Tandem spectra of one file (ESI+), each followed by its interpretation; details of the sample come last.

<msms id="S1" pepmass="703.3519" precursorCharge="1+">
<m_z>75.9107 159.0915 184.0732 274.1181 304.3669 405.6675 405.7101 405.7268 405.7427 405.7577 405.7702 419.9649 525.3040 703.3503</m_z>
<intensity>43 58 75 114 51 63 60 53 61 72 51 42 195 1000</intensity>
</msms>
Unassigned. Retention 569 s.

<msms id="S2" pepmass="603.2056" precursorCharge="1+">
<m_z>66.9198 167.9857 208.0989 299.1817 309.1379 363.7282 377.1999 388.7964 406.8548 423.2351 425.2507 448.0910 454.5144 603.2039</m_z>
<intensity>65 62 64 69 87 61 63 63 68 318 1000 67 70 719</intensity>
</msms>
No confident match or formula. Retention 570 s.

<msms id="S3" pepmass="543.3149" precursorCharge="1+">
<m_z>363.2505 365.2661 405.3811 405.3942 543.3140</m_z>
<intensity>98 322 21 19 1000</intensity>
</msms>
Unknown. Retention 571 s.

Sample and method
Organism or sample type: Euploea core
Acquired on: Q Exactive
Study design: Untargeted metabolomics of a gut segment (midgut, MG1) from the butterfly Euploea core.
Data set: Euploeacore ECMG1gutsegment untargeted mzxml
